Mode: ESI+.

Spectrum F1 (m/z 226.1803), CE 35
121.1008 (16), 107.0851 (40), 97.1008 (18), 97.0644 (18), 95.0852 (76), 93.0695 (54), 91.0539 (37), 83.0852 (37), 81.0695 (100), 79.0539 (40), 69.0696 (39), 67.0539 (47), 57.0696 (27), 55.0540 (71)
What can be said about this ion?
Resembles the [M+H-H2O]+ spectrum of FA 13:1;O2 (m/z 227.1642); the precursor differs by +HN -O. That gives C13H24NO2+. The formula is firmer than the structure. Retention time: 2.3 min.
Peak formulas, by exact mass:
121.1008: C9H13+
107.0851: C8H11+
97.1008: C7H13+
97.0644: C6H9O+
95.0852: C7H11+
93.0695: C7H9+
83.0852: C6H11+
81.0695: C6H9+
79.0539: C6H7+
69.0696: C5H9+
67.0539: C5H7+
57.0696: C4H9+
55.0540: C4H7+

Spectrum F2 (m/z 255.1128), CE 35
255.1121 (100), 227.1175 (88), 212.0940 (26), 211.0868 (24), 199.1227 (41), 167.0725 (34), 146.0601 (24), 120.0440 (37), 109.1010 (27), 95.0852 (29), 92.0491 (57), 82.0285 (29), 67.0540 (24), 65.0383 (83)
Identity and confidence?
Best ion formula, uncertain: C15H15N2O2+. Retention time: 2.3 min.
Peak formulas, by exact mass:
255.1121: precursor
227.1175: C14H15N2O+
212.0940: C13H12N2O+•
211.0868: C13H11N2O+
199.1227: C13H15N2+
167.0725: C12H9N+•
146.0601: C9H8NO+
120.0440: C7H6NO+
95.0852: C7H11+
92.0491: C6H6N+
82.0285: C4H4NO+
67.0540: C5H7+
65.0383: C5H5+

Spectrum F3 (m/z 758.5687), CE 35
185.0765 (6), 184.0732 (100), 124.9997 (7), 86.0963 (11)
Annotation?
Level 3: PC 34:2 | C42H80NO8P | [M+H]+. Retention time: 2.3 min.
Peak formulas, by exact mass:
184.0732: C5H15NO4P+
124.9997: C2H6O4P+
86.0963: C5H12N+

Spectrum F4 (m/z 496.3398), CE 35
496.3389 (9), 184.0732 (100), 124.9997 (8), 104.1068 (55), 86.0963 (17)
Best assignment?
Level 3: LPC 16:0 | C24H50NO7P | [M+H]+. Retention time: 2.3 min.
Peak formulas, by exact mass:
496.3389: precursor
184.0732: C5H15NO4P+
124.9997: C2H6O4P+
104.1068: C5H14NO+
86.0963: C5H12N+

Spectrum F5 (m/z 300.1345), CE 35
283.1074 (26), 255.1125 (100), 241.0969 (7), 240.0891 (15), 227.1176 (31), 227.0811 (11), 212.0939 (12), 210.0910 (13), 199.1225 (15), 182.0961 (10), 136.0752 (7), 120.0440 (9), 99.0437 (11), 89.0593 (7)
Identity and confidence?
The ion is C16H18N3O3+. Retention time: 2.3 min.
Peak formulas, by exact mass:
283.1074: C16H15N2O3+
255.1125: C15H15N2O2+
241.0969: C14H13N2O2+
240.0891: C14H12N2O2+•
227.1176: C14H15N2O+
227.0811: C13H11N2O2+
212.0939: C13H12N2O+•
210.0910: C14H12NO+
199.1225: C13H15N2+
182.0961: C13H12N+
136.0752: C8H10NO+
120.0440: C7H6NO+
99.0437: C5H7O2+

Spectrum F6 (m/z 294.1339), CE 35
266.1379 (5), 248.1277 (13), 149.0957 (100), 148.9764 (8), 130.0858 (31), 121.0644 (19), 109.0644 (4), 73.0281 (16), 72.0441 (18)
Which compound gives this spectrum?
Likely formula C15H19NO5 ([M+H]+, ion C15H20NO5+). Retention time: 2.3 min.
Peak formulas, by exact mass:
266.1379: C14H20NO4+
248.1277: C14H18NO3+
149.0957: C10H13O+
130.0858: C6H12NO2+
121.0644: C8H9O+
109.0644: C7H9O+
73.0281: C3H5O2+
72.0441: C3H6NO+

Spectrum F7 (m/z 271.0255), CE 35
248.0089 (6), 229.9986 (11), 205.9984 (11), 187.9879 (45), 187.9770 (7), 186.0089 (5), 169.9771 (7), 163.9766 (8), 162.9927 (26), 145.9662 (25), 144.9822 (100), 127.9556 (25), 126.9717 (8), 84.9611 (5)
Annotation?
No confident match or formula. Retention time: 2.3 min.

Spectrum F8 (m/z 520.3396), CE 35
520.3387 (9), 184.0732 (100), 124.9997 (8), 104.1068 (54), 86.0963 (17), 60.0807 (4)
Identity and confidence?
Fragments are those of a lysophosphatidylcholine. Mass fits LPC 18:2, C26H50NO7P, as [M+H]+. The chain is known only by its carbons and double bonds. Retention time: 2.3 min.
Peak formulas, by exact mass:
520.3387: precursor
184.0732: C5H15NO4P+
124.9997: C2H6O4P+
104.1068: C5H14NO+
86.0963: C5H12N+
60.0807: C3H10N+

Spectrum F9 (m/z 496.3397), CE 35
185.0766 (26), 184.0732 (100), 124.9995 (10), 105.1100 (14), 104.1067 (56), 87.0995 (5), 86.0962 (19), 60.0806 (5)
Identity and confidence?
Fragments are those of a lysophosphatidylcholine. Mass fits LPC 16:0, C24H50NO7P, as [M+H]+. Retention time: 2.3 min.
Peak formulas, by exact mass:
184.0732: C5H15NO4P+
124.9995: C2H6O4P+
104.1067: C5H14NO+
86.0962: C5H12N+
60.0806: C3H10N+

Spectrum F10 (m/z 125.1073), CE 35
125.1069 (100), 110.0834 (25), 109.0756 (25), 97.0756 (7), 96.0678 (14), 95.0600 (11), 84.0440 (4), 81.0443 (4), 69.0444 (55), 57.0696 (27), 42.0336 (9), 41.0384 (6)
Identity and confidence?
The ion is C7H13N2+. Retention time: 2.3 min.
Peak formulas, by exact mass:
125.1069: precursor
109.0756: C6H9N2+
97.0756: C5H9N2+
95.0600: C5H7N2+
81.0443: C4H5N2+
69.0444: C3H5N2+
57.0696: C4H9+
42.0336: C2H4N+
41.0384: C3H5+

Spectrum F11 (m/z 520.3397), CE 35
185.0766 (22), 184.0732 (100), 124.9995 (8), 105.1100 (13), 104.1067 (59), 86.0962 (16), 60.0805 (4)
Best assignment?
Level 3: LPC 18:2 | C26H50NO7P | [M+H]+. Retention time: 2.4 min.
Peak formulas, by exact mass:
184.0732: C5H15NO4P+
124.9995: C2H6O4P+
104.1067: C5H14NO+
86.0962: C5H12N+
60.0805: C3H10N+

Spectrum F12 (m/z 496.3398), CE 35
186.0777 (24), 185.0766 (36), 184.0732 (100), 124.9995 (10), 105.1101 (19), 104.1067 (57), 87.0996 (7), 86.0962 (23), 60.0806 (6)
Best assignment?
[M+H]+ of LPC 16:0, C24H50NO7P (rule-based lipid annotation). Retention time: 2.4 min.
Peak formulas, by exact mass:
184.0732: C5H15NO4P+
124.9995: C2H6O4P+
104.1067: C5H14NO+
86.0962: C5H12N+
60.0806: C3H10N+

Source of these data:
Source: Homo sapiens
Acquired on: Thermo Orbitrap Fusion Lumos Tribrid
Treatment: CD19 CAR T cell therapy
Method: HILIC positive
Time: day 28 after CAR T infusion
Clinical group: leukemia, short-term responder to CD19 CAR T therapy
Material: bone marrow serum
This injection: sample source: Bone marrow serum
Project: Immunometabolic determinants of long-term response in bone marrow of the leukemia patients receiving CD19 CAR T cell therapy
